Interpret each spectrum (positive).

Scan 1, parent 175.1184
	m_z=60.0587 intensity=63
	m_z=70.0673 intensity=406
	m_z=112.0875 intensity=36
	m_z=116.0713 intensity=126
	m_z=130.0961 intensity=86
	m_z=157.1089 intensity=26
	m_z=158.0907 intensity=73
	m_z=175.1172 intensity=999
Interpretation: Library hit: Arginine; C6H14N4O2; [M+H]+; N=C(N)NCCCC(N)C(=O)O. Retention 1.4 min.
Peaks: 112.0875 C5H10N3+ loss of CH5NO2 | 116.0713 C5H10NO2+ (piece *CCCC(N)C(=O)O) | 157.1089 C6H13N4O+ loss of H2O | 175.1172 C6H15N4O2+ precursor

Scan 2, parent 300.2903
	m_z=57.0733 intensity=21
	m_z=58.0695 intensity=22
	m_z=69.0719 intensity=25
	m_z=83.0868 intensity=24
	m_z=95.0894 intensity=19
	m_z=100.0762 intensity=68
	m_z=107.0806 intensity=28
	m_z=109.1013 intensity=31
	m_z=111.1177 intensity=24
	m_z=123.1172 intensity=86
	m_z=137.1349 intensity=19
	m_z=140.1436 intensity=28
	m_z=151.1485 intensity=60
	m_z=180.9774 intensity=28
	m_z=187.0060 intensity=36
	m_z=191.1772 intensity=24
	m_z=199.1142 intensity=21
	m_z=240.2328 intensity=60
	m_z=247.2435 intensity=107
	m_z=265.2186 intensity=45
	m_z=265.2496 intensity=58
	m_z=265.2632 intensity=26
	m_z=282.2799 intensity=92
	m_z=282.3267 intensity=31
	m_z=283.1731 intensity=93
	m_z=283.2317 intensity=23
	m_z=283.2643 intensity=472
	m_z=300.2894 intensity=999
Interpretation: The ion is C18H38NO2+. Retention 1.6 min.
Peaks: 100.0762 C5H10NO+ | 109.1013 C8H13+ | 111.1177 C8H15+ | 123.1172 C9H15+ | 140.1436 C9H18N+ | 151.1485 C11H19+ | 240.2328 C15H30NO+ loss of C3H8O | 247.2435 C18H31+ loss of 2 H2O + NH3 | 282.2799 C18H36NO+ loss of H2O | 283.2643 C18H35O2+ loss of NH3 | 300.2894 C18H38NO2+ precursor

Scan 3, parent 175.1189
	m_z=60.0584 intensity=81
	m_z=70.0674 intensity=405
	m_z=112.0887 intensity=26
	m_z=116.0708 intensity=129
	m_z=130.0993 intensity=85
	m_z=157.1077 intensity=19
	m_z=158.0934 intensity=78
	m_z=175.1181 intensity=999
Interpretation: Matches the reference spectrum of Arginine. Formula C6H14N4O2, ion [M+H]+, structure N=C(N)NCCCC(N)C(=O)O. Retention 2.4 min.
Peaks: 116.0708 C5H10NO2+ (piece *CCCC(N)C(=O)O) | 157.1077 C6H13N4O+ loss of H2O | 158.0934 C6H12N3O2+ loss of NH3 | 175.1181 C6H15N4O2+ precursor

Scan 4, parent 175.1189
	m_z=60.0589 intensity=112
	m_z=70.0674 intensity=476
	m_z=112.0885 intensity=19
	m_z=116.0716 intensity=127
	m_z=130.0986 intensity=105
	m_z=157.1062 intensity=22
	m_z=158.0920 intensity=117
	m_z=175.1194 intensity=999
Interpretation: [M+H]+, C6H14N4O2, N=C(N)NCCCC(N)C(=O)O, Arginine [level 2]. Retention 5.0 min.
Peaks: 116.0716 C5H10NO2+ (piece *CCCC(N)C(=O)O) | 130.0986 C5H12N3O+ loss of CH3NO | 158.0920 C6H12N3O2+ loss of NH3 | 175.1194 C6H15N4O2+ precursor

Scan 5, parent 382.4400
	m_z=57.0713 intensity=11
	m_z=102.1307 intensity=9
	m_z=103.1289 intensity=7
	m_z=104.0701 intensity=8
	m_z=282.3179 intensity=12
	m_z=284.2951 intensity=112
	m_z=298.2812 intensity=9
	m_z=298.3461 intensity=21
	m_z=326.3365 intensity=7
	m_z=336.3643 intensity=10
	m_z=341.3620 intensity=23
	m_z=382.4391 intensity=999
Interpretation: Unknown. Retention 5.6 min.

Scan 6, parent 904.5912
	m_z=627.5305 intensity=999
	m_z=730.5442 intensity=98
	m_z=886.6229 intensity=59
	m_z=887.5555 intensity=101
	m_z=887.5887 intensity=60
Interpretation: phosphatidylinositol; PI 38:4; C47H83O13P; [M+NH4]+. Only the total of carbons and double bonds is known. Retention 5.8 min.
Peaks: 730.5442 C40H76NO10+

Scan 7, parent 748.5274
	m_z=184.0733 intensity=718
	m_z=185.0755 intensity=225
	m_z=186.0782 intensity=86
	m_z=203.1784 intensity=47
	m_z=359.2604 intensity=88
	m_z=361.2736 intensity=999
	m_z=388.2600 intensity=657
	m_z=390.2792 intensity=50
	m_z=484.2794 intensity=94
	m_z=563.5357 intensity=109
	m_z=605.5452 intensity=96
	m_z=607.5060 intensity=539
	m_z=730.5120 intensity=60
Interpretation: The ion is C43H75NO7P+. Class: Glycerophospholipids. Retention 6.4 min.
Peaks: 184.0733 C5H15NO4P+ | 203.1784 C15H23+ | 359.2604 C23H35O3+ | 361.2736 C23H37O3+ | 388.2600 C20H39NO4P+

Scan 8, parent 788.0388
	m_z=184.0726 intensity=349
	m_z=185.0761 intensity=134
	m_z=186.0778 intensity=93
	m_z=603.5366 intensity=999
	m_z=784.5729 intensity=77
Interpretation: Not annotated. Retention 6.4 min.

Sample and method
Source: Mus musculus
Sample: treatment: high-fat diet plus streptozotocin; time: 24 weeks of age; material: dorsal root ganglia; strain: C57BL/6
Study: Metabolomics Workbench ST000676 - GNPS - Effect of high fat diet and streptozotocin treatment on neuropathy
